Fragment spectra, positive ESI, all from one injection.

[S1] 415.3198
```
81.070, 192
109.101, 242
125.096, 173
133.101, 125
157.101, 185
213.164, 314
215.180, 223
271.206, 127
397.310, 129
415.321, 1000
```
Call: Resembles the [M+H]+ spectrum of Solasodine (CC1CCC2(NC1)OC1CC3C4CC=C5CC(O)CCC5(C)C4CCC3(C)C1C2C, m/z 414.3367); the precursor differs by +O -HN. That gives C27H42O3 ([M+H]+). The scaffold is a hypothesis. RT = 8.8 min.
Annotated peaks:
  415.321 = C27H43O3+ (precursor)
  397.310 = C27H41O2+ (H2O lost)
  271.206 = C19H27O+
  213.164 = C16H21+
  157.101 = C12H13+
  133.101 = C10H13+
  125.096 = C8H13O+
  109.101 = C8H13+
  81.070 = C6H9+

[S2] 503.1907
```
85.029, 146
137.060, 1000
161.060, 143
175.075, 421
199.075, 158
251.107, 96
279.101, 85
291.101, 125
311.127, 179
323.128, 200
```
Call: The ion is C26H31O10+. RT = 8.7 min.
Annotated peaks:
  323.128 = C20H19O4+
  311.127 = C19H19O4+
  291.101 = C19H15O3+
  279.101 = C18H15O3+
  251.107 = C17H15O2+
  199.075 = C13H11O2+
  175.075 = C11H11O2+
  161.060 = C10H9O2+
  137.060 = C8H9O2+
  85.029 = C4H5O2+

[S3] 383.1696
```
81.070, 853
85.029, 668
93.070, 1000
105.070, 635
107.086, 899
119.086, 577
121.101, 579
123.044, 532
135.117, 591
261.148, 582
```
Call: The ion is C19H27O8+. RT = 9.2 min.
Annotated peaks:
  261.148 = C16H21O3+
  135.117 = C10H15+
  123.044 = C7H7O2+
  121.101 = C9H13+
  119.086 = C9H11+
  107.086 = C8H11+
  105.070 = C8H9+
  93.070 = C7H9+
  85.029 = C4H5O2+
  81.070 = C6H9+

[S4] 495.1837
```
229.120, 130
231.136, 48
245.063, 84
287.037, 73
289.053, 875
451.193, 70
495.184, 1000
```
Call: C22H32NaO11+; most likely C22H32O11 as [M+Na]+. No structure assigned. RT = 8.9 min.
Annotated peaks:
  495.184 = C22H32NaO11+ (precursor)
  451.193 = C21H32NaO9+ (CO2 lost)
  289.053 = C9H14NaO9+
  287.037 = C9H12NaO9+
  245.063 = C8H14NaO7+
  231.136 = C13H20NaO2+
  229.120 = C13H18NaO2+

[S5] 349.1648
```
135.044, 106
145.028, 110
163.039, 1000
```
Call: Tentative composition C19H25O6+. RT = 9.0 min.
Annotated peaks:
  163.039 = C9H7O3+
  145.028 = C9H5O2+
  135.044 = C8H7O2+
Structure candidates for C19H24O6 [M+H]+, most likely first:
  CC1CC(OC(=O)C=Cc2ccc(O)c(O)c2)(C(=O)O)CC(C)C1C 7%
  O=C(O)C=CCCCCCCCOC(=O)C=Cc1ccc(O)c(O)c1 (in silico) 4%
  none of these 89%

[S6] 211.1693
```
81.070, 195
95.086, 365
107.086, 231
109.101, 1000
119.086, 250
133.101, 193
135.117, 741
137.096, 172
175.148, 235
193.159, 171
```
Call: The ion is C13H23O2+. RT = 8.8 min.
Annotated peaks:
  193.159 = C13H21O+ (H2O lost)
  175.148 = C13H19+ (2 H2O lost)
  137.096 = C9H13O+ (C4H10O lost)
  135.117 = C10H15+ (C3H8O2 lost)
  133.101 = C10H13+ (C3H10O2 lost)
  109.101 = C8H13+
  107.086 = C8H11+
  95.086 = C7H11+
  81.070 = C6H9+

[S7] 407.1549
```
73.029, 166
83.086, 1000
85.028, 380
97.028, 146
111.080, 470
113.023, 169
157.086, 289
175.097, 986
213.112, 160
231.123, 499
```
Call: The ion is C17H27O11+. RT = 9.0 min.
Annotated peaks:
  231.123 = C11H19O5+
  213.112 = C11H17O4+
  175.097 = C8H15O4+
  157.086 = C8H13O3+
  113.023 = C5H5O3+
  111.080 = C7H11O+
  97.028 = C5H5O2+
  85.028 = C4H5O2+
  83.086 = C6H11+
  73.029 = C3H5O2+

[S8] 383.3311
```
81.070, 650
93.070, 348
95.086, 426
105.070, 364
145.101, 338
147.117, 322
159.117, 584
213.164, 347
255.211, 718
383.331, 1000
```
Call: The ion is C27H43O+. RT = 8.9 min.
Annotated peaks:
  383.331 = C27H43O+ (precursor)
  255.211 = C19H27+
  213.164 = C16H21+
  159.117 = C12H15+
  147.117 = C11H15+
  145.101 = C11H13+
  105.070 = C8H9+
  95.086 = C7H11+
  93.070 = C7H9+
  81.070 = C6H9+

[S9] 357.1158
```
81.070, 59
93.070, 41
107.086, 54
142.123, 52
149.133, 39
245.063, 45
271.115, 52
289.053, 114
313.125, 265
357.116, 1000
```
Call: C14H22NaO9+; most likely C14H22O9 as [M+Na]+. No structure assigned. RT = 9.1 min.
Annotated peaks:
  357.116 = C14H22NaO9+ (precursor)
  313.125 = C13H22NaO7+ (CO2 lost)
  289.053 = C9H14NaO9+ (C5H8 lost)
  271.115 = C11H20NaO6+ (C3H2O3 lost)
  245.063 = C8H14NaO7+
  149.133 = C11H17+
  107.086 = C8H11+
  93.070 = C7H9+
  81.070 = C6H9+

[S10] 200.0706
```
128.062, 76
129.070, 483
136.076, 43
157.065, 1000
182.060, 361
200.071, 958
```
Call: The ion is C12H10NO2+. RT = 8.9 min.
Annotated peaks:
  200.071 = C12H10NO2+ (precursor)
  182.060 = C12H8NO+ (H2O lost)
  157.065 = C11H9O+ (HNCO lost)
  129.070 = C10H9+ (C2HNO2 lost)

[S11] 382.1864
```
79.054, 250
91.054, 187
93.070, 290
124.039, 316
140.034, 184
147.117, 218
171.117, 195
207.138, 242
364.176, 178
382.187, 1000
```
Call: Tentative composition C19H28NO7+. RT = 9.2 min.
Annotated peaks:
  382.187 = C19H28NO7+ (precursor)
  364.176 = C19H26NO6+ (H2O lost)
  207.138 = C13H19O2+
  171.117 = C13H15+
  147.117 = C11H15+
  140.034 = C6H6NO3+
  124.039 = C6H6NO2+
  93.070 = C7H9+
  91.054 = C7H7+
  79.054 = C6H7+

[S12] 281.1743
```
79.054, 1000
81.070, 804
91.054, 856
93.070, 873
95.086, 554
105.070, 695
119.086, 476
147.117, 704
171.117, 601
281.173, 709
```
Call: The ion is C16H25O4+. RT = 9.1 min.
Annotated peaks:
  281.173 = C16H25O4+ (precursor)
  171.117 = C13H15+
  147.117 = C11H15+
  119.086 = C9H11+
  105.070 = C8H9+
  95.086 = C7H11+
  93.070 = C7H9+
  91.054 = C7H7+
  81.070 = C6H9+
  79.054 = C6H7+

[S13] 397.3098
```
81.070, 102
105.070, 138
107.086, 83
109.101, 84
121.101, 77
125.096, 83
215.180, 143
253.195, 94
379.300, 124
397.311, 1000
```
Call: The ion is C27H41O2+. RT = 8.7 min.
Annotated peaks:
  397.311 = C27H41O2+ (precursor)
  379.300 = C27H39O+ (H2O lost)
  253.195 = C19H25+
  215.180 = C16H23+
  125.096 = C8H13O+
  121.101 = C9H13+
  109.101 = C8H13+
  107.086 = C8H11+
  105.070 = C8H9+
  81.070 = C6H9+

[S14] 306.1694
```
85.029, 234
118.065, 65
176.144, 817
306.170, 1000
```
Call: The ion is C17H24NO4+. RT = 8.9 min.
Annotated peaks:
  306.170 = C17H24NO4+ (precursor)
  176.144 = C12H18N+
  118.065 = C8H8N+
  85.029 = C4H5O2+

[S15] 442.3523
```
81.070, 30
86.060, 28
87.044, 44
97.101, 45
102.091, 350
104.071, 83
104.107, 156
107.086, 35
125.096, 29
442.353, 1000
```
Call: The ion is C25H48NO5+. RT = 9.1 min.
Annotated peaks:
  442.353 = C25H48NO5+ (precursor)
  125.096 = C8H13O+
  107.086 = C8H11+
  104.107 = C5H14NO+
  104.071 = C4H10NO2+
  102.091 = C5H12NO+
  97.101 = C7H13+
  87.044 = C4H7O2+
  86.060 = C4H8NO+
  81.070 = C6H9+

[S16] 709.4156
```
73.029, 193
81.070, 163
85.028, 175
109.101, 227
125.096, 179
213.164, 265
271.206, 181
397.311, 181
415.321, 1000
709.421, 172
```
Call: The ion is C38H61O12+. RT = 8.7 min.
Annotated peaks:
  709.421 = C38H61O12+ (precursor)
  415.321 = C27H43O3+
  397.311 = C27H41O2+
  271.206 = C19H27O+
  213.164 = C16H21+
  125.096 = C8H13O+
  109.101 = C8H13+
  85.028 = C4H5O2+
  81.070 = C6H9+
  73.029 = C3H5O2+
Structure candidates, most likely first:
  CC1CCC2(OC1)OC1CC3C4CCC5CC(OC6OC(COC7OCC(O)C(O)C7O)C(O)C(O)C6O)CCC5(C)C4CCC3(C)C1(O)C2C as [M+H-H2O]+ 18%
  Sprengerinin A, CC1CCC2(OC1)OC1CC3C4CC=C5CC(OC6OC(CO)C(OC7OCC(O)C(O)C7O)C(O)C6O)CCC5(C)C4CCC3(C)C1C2C as [M+H]+ 10%
  CC1CCC2(OC1)OC1CC3C4CC=C5CC(OC6OC(COC7OCC(O)C(O)C7O)C(O)C(O)C6O)CCC5(C)C4CCC3(C)C1C2C as [M+H]+ 7%
  CC(CCC1(O)OC2CC3C4CCC5CC(O)C(OC6OCC(O)C(O)C6O)CC5(C)C4CCC3(C)C2C1C)COC1OC(CO)C(O)C(O)C1O as [M+H-2H2O]+ 7%
  CC1CCC2(OC1)OC1CC3C4CC=C5CC(OC6OC(CO)C(O)C(O)C6OC6OCC(O)C(O)C6O)CCC5(C)C4CCC3(C)C1C2C as [M+H]+ 4%
  none of these 54%

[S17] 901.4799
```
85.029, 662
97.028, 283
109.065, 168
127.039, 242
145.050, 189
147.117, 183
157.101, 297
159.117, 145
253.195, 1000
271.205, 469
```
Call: The ion is C45H73O18+. RT = 8.9 min.
Annotated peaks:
  271.205 = C19H27O+
  253.195 = C19H25+
  159.117 = C12H15+
  157.101 = C12H13+
  147.117 = C11H15+
  145.050 = C6H9O4+
  127.039 = C6H7O3+
  109.065 = C7H9O+
  97.028 = C5H5O2+
  85.029 = C4H5O2+

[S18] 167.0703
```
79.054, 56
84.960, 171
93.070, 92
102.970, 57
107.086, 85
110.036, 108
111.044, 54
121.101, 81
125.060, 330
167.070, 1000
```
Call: C9H11O3+; most likely C9H10O3 as [M+H]+. No structure assigned. RT = 9.0 min.
Annotated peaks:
  167.070 = C9H11O3+ (precursor)
  125.060 = C7H9O2+ (C2H2O lost)
  111.044 = C6H7O2+ (C3H4O lost)
  110.036 = C6H6O2+•
  93.070 = C7H9+ (C2H2O3 lost)
  79.054 = C6H7+ (C3H4O3 lost)

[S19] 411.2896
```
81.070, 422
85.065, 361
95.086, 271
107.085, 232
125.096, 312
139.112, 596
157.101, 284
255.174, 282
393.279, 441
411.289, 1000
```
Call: The ion is C27H39O3+. RT = 8.9 min.
Annotated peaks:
  411.289 = C27H39O3+ (precursor)
  393.279 = C27H37O2+ (H2O lost)
  255.174 = C18H23O+
  157.101 = C12H13+
  139.112 = C9H15O+
  125.096 = C8H13O+
  107.085 = C8H11+
  95.086 = C7H11+
  85.065 = C5H9O+
  81.070 = C6H9+

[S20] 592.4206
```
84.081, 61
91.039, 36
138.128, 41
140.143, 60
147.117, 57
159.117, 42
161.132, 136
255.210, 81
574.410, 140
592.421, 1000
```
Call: C34H58NO7+; most likely C34H57NO7 as [M+H]+. No structure assigned. RT = 8.7 min.
Annotated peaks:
  592.421 = C34H58NO7+ (precursor)
  574.410 = C34H56NO6+ (H2O lost)
  255.210 = C19H27+
  161.132 = C12H17+
  159.117 = C12H15+
  147.117 = C11H15+
  140.143 = C9H18N+
  138.128 = C9H16N+
  91.039 = C3H7O3+
  84.081 = C5H10N+
Structure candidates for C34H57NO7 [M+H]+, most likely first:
  CC1CCC2(OC3CC4C5CCC6CC(OC7OC(CO)C(O)C(O)C7O)CCC6(C)C5CCC4(C)C3C2C)N(C)C1 (in silico) 17%
  none of these 83%

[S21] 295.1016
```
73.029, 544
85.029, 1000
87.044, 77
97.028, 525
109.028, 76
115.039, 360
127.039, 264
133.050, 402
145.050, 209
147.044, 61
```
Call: The ion is C11H19O9+. RT = 9.1 min.
Annotated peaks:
  147.044 = C9H7O2+
  145.050 = C6H9O4+
  133.050 = C5H9O4+
  127.039 = C6H7O3+
  115.039 = C5H7O3+
  109.028 = C6H5O2+
  97.028 = C5H5O2+
  87.044 = C4H7O2+
  85.029 = C4H5O2+
  73.029 = C3H5O2+

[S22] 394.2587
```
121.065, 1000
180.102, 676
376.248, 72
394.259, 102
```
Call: C22H36NO5+; most likely C22H35NO5 as [M+H]+. No structure assigned. RT = 8.8 min.
Annotated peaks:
  394.259 = C22H36NO5+ (precursor)
  376.248 = C22H34NO4+ (H2O lost)
  180.102 = C10H14NO2+
  121.065 = C8H9O+

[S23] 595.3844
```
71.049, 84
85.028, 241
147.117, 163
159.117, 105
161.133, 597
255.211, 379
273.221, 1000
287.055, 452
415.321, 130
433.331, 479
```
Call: C33H55O9+; most likely C33H54O9 as [M+H]+. No structure assigned. RT = 9.0 min.
Annotated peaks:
  433.331 = C27H45O4+
  415.321 = C27H43O3+
  287.055 = C15H11O6+
  273.221 = C19H29O+
  255.211 = C19H27+
  161.133 = C12H17+
  159.117 = C12H15+
  147.117 = C11H15+
  85.028 = C4H5O2+
  71.049 = C4H7O+

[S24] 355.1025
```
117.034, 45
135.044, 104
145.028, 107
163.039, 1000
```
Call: Level 2: Chlorogenic Acid | C16H18O9 | [M+H]+ | O=C(C=Cc1ccc(O)c(O)c1)OC1CC(O)(C(=O)O)CC(O)C1O Alternative with the same formula: Cryptochlorogenic acid (O=C(C=Cc1ccc(O)c(O)c1)OC1C(O)CC(O)(C(=O)O)CC1O). RT = 8.8 min.
Annotated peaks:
  163.039 = C9H7O3+
  145.028 = C9H5O2+
  135.044 = C8H7O2+
  117.034 = C8H5O+

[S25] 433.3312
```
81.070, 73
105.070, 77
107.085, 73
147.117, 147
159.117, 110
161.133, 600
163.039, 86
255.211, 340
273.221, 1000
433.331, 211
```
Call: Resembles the [M+H]+ spectrum of Tigogenin (CC1CCC2(OC1)OC1CC3C4CCC5CC(O)CCC5(C)C4CCC3(C)C1C2C, m/z 417.3363); the precursor differs by +O. Formula C27H44O4, [M+H]+. Suggests an extra oxygen (hydroxylated or oxidized form). The formula is firmer than the structure. Possibly an in-source product of S23. RT = 9.0 min.
Annotated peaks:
  433.331 = C27H45O4+ (precursor)
  273.221 = C19H29O+
  255.211 = C19H27+
  161.133 = C12H17+
  159.117 = C12H15+
  147.117 = C11H15+
  107.085 = C8H11+
  105.070 = C8H9+
  81.070 = C6H9+

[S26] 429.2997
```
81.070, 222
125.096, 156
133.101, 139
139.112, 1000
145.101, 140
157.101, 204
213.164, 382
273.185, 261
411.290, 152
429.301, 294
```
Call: The ion is C27H41O4+. RT = 8.7 min.
Annotated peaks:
  429.301 = C27H41O4+ (precursor)
  411.290 = C27H39O3+ (H2O lost)
  273.185 = C18H25O2+
  213.164 = C16H21+
  157.101 = C12H13+
  145.101 = C11H13+
  139.112 = C9H15O+
  133.101 = C10H13+
  125.096 = C8H13O+
  81.070 = C6H9+

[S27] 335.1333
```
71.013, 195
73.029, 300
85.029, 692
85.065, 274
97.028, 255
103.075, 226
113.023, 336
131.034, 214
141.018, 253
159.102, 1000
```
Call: The ion is C14H23O9+. RT = 9.0 min.
Annotated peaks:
  159.102 = C8H15O3+
  141.018 = C6H5O4+
  131.034 = C5H7O4+
  113.023 = C5H5O3+
  103.075 = C5H11O2+
  97.028 = C5H5O2+
  85.065 = C5H9O+
  85.029 = C4H5O2+
  73.029 = C3H5O2+
  71.013 = C3H3O2+

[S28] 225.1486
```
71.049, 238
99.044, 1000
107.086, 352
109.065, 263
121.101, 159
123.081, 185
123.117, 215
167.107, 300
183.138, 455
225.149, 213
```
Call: The ion is C13H21O3+. RT = 9.2 min.
Annotated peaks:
  225.149 = C13H21O3+ (precursor)
  183.138 = C11H19O2+ (C2H2O lost)
  167.107 = C10H15O2+ (C3H6O lost)
  123.117 = C9H15+
  123.081 = C8H11O+
  121.101 = C9H13+
  109.065 = C7H9O+
  107.086 = C8H11+
  99.044 = C5H7O2+
  71.049 = C4H7O+

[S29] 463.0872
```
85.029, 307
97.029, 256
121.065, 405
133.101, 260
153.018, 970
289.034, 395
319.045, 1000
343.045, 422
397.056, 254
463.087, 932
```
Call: The ion is C21H19O12+. RT = 8.8 min.
Annotated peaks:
  463.087 = C21H19O12+ (precursor)
  397.056 = C20H13O9+ (CH6O3 lost)
  343.045 = C17H11O8+
  319.045 = C15H11O8+
  289.034 = C14H9O7+
  153.018 = C7H5O4+
  133.101 = C10H13+
  121.065 = C8H9O+
  97.029 = C5H5O2+
  85.029 = C4H5O2+

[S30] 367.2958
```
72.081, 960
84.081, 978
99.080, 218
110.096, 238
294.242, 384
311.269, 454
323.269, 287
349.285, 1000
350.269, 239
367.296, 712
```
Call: The ion is C21H39N2O3+. RT = 8.9 min.
Annotated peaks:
  367.296 = C21H39N2O3+ (precursor)
  350.269 = C21H36NO3+ (NH3 lost)
  349.285 = C21H37N2O2+ (H2O lost)
  323.269 = C19H35N2O2+ (C2H4O lost)
  311.269 = C18H35N2O2+ (C3H4O lost)
  294.242 = C18H32NO2+ (C3H7NO lost)
  110.096 = C7H12N+
  99.080 = C6H11O+
  84.081 = C5H10N+
  72.081 = C4H10N+

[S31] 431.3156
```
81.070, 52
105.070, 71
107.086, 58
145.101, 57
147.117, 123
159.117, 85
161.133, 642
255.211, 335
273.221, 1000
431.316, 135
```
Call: The ion is C27H43O4+. Class: Steroids and steroid derivatives. RT = 8.8 min.
Annotated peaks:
  431.316 = C27H43O4+ (precursor)
  273.221 = C19H29O+
  255.211 = C19H27+
  161.133 = C12H17+
  159.117 = C12H15+
  147.117 = C11H15+
  145.101 = C11H13+
  107.086 = C8H11+
  105.070 = C8H9+
  81.070 = C6H9+

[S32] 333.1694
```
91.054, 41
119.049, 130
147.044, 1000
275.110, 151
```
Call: The ion is C19H25O5+. RT = 9.2 min.
Annotated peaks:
  147.044 = C9H7O2+
  119.049 = C8H7O+
  91.054 = C7H7+

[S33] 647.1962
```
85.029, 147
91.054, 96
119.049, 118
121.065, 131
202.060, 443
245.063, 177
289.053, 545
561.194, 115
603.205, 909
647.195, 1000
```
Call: C29H36NaO15+; most likely C29H36O15 as [M+Na]+. No structure assigned. RT = 9.0 min.
Annotated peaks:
  647.195 = C29H36NaO15+ (precursor)
  603.205 = C28H36NaO13+ (CO2 lost)
  561.194 = C26H34NaO12+ (C3H2O3 lost)
  289.053 = C9H14NaO9+
  245.063 = C8H14NaO7+
  202.060 = C10H11NaO3+•
  121.065 = C8H9O+
  119.049 = C8H7O+
  91.054 = C7H7+
  85.029 = C4H5O2+
Structure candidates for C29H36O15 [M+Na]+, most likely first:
  COc1cc(C(OC2OC(COC(=O)CC(=O)O)C(O)C(O)C2O)C(CO)Oc2ccc(C=CCO)cc2OC)ccc1O (in silico) 17%
  none of these 83%

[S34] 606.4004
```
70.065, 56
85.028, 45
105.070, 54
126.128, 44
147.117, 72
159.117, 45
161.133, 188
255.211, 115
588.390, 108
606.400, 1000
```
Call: C34H56NO8+; most likely C34H55NO8 as [M+H]+. No structure assigned. Class: Steroids and steroid derivatives. RT = 8.7 min.
Annotated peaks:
  606.400 = C34H56NO8+ (precursor)
  588.390 = C34H54NO7+ (H2O lost)
  255.211 = C19H27+
  161.133 = C12H17+
  159.117 = C12H15+
  147.117 = C11H15+
  126.128 = C8H16N+
  105.070 = C8H9+
  85.028 = C4H5O2+
  70.065 = C4H8N+

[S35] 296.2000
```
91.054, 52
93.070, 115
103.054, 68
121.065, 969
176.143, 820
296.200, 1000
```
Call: The ion is C20H26NO+. RT = 8.7 min.
Annotated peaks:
  296.200 = C20H26NO+ (precursor)
  176.143 = C12H18N+
  121.065 = C8H9O+
  103.054 = C8H7+
  93.070 = C7H9+
  91.054 = C7H7+

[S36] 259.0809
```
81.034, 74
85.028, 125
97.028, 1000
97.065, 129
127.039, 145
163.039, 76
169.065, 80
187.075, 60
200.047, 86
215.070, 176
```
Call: The ion is C11H15O7+. RT = 9.1 min.
Annotated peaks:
  163.039 = C9H7O3+ (C2H8O4 lost)
  127.039 = C6H7O3+
  97.065 = C6H9O+
  97.028 = C5H5O2+
  85.028 = C4H5O2+
  81.034 = C5H5O+
Structure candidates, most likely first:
  Ranunculin, O=C1C=CC(COC2OC(CO)C(O)C(O)C2O)O1 as [M+H-H2O]+ 19%
  O=CCC1OCC2OC3OC(CC=O)OC3C2O1 as [M+H]+ 9%
  Protoanemonin hydrate glucoside, CC1(OC2OC(CO)C(O)C(O)C2O)C=CC(=O)O1 as [M+H-H2O]+ 3%
  none of these 69%

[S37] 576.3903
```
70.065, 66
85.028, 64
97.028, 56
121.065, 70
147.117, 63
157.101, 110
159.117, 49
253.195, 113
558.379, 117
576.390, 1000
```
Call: The ion is C33H54NO7+. RT = 9.0 min.
Annotated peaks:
  576.390 = C33H54NO7+ (precursor)
  558.379 = C33H52NO6+ (H2O lost)
  253.195 = C19H25+
  159.117 = C12H15+
  157.101 = C12H13+
  147.117 = C11H15+
  121.065 = C8H9O+
  97.028 = C5H5O2+
  85.028 = C4H5O2+
  70.065 = C4H8N+

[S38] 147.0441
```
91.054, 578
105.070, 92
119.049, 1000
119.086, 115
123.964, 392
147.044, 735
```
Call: The ion is C9H7O2+. RT = 8.9 min.
Annotated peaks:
  147.044 = C9H7O2+ (precursor)
  119.049 = C8H7O+ (CO lost)
  91.054 = C7H7+ (C2O2 lost)

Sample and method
Source: Solanum lycopersicum
MS platform: Q Exactive
Method: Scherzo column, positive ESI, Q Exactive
Extract: methanol-water (1:1)
Material: Leaves
Title: Tomato Endophyte Positive Mode
